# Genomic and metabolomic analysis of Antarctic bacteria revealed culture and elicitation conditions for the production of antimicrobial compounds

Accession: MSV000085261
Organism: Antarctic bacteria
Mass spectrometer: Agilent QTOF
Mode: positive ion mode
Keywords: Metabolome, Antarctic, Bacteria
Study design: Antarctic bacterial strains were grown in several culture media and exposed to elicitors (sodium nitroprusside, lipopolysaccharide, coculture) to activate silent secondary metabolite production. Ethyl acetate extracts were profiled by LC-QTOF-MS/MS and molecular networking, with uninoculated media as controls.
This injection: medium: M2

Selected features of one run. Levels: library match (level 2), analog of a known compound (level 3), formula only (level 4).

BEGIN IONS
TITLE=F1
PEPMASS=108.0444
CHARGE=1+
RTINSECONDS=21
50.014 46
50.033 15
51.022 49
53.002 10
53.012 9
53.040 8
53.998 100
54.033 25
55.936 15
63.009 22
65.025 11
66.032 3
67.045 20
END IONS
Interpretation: The ion is C6H6NO+. (p = 0.97).
Peak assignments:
- 51.022 C4H3+ loss of C2H3NO
- 53.002 C3HO+ loss of C3H5N
- 53.998 C2NO+ loss of C4H6
- 54.033 C3H4N+ loss of C3H2O

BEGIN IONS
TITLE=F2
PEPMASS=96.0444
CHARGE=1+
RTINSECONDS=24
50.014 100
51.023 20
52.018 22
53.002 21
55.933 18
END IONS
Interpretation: The ion is C5H6NO+. (p = 0.99).
Peak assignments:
- 51.023 C4H3+ loss of CH3NO
- 53.002 C3HO+ loss of C2H5N

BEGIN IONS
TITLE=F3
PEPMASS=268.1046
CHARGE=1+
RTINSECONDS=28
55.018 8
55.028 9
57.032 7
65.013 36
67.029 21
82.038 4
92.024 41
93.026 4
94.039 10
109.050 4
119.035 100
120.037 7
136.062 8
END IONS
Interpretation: [M+H]+ of C10H13N5O4. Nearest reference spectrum Adenosine, Nc1ncnc2c1ncn2C1OC(CO)C(O)C1O; the fit is partial, so an isomer is as likely. Belongs to Purine nucleosides.
Peak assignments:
- 55.028 C2H3N2+
- 65.013 C3HN2+
- 67.029 C3H3N2+
- 92.024 C4H2N3+ loss of C6H12N2O4
- 119.035 C5H3N4+ loss of C5H11NO4

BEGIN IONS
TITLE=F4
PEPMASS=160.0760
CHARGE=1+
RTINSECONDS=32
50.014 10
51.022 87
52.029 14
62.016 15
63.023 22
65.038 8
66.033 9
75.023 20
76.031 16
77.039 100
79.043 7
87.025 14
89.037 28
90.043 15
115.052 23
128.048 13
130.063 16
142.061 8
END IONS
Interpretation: C10H10NO+; most likely C10H9NO as [M+H]+. No structure assigned. (p = 0.95).
Peak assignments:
- 51.022 C4H3+ loss of C6H7NO
- 63.023 C5H3+ loss of C5H7NO
- 65.038 C5H5+ loss of C5H5NO
- 66.033 C4H4N+ loss of C6H6O
- 77.039 C6H5+ loss of C4H5NO
- 89.037 C7H5+ loss of C3H5NO
- 128.048 C9H6N+ loss of CH4O
- 130.063 C9H8N+ loss of CH2O

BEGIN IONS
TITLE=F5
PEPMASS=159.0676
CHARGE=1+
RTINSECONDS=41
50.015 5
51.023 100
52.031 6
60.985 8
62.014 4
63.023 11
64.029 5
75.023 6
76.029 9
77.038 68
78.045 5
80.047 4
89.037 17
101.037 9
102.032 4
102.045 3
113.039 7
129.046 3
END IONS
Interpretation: C8H7N4+; most likely C8H6N4 as [M+H]+. No structure assigned. (p = 0.92).
Peak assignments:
- 51.023 C4H3+ loss of C4H4N4
- 63.023 C5H3+ loss of C3H4N4
- 77.038 C6H5+ loss of C2H2N4
- 102.032 C7H4N+ loss of CH3N3

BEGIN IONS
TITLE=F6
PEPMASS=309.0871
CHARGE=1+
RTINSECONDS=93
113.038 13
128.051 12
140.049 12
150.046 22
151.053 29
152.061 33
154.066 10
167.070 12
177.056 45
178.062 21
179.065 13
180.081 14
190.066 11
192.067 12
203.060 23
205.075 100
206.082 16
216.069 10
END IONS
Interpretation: C17H13N2O4+; most likely C17H12N2O4 as [M+H]+. No structure assigned. (p = 0.93).
Chance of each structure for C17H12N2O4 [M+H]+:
- Flazin, O=C(O)c1cc2c([nH]c3ccccc32)c(-c2ccc(CO)o2)n1 (36%)
- O=C(O)C(=Cc1c[nH]c2ncccc12)c1ccc2c(c1)OCO2 (4%)
- other (60%)
Peak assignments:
- 113.038 C9H5+ loss of C8H8N2O4
- 128.051 C9H6N+ loss of C8H7NO4
- 140.049 C10H6N+ loss of C7H7NO4
- 151.053 C12H7+ loss of C5H6N2O4
- 180.081 C13H10N+ loss of C4H3NO4
- 190.066 C14H8N+ loss of C3H5NO4
- 205.075 C14H9N2+ loss of C3H4O4

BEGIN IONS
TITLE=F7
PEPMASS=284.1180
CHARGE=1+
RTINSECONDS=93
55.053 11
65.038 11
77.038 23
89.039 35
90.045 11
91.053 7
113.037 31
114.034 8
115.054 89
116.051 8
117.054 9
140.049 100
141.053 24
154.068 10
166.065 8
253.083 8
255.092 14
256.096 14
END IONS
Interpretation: C19H14N3+; most likely C19H13N3 as [M+H]+. No structure assigned. (p = 0.95).
Chance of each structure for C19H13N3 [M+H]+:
- Eudistomin U, c1ccc2c(-c3nccc4c3[nH]c3ccccc34)c[nH]c2c1 (11%)
- Marinoquinoline E, c1ccc2c(c1)nc(-c1c[nH]c3ccccc13)c1[nH]ccc12 (10%)
- other (79%)
Peak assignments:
- 65.038 C5H5+
- 77.038 C6H5+
- 89.039 C7H5+ loss of C12H9N3
- 91.053 C7H7+ loss of C12H7N3
- 113.037 C9H5+ loss of C10H9N3
- 115.054 C9H7+ loss of C10H7N3
- 140.049 C10H6N+ loss of C9H8N2
- 166.065 C12H8N+ loss of C7H6N2
- 255.092 C18H11N2+ loss of CH3N

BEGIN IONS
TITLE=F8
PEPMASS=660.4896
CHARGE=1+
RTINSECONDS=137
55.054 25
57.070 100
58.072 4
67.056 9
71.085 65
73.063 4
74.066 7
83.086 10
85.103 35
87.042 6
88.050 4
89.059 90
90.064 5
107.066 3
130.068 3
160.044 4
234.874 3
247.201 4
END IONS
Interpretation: C32H70NO12+; most likely C32H66O12 as [M+NH4]+. No structure assigned. Likely class: Organooxygen compounds. (p = 0.94).
Chance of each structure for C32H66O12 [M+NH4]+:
- CCCCCCCCCCOCCOCCOCCOCCOCCOCCOCCOCCOCCOCCOCCO (49%)
- CC(C)CCCCCCCOCCOCCOCCOCCOCCOCCOCCOCCOCCOCCOCCO (4%)
- other (47%)
Peak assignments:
- 55.054 C4H7+
- 57.070 C4H9+
- 71.085 C5H11+
- 83.086 C6H11+
- 89.059 C4H9O2+
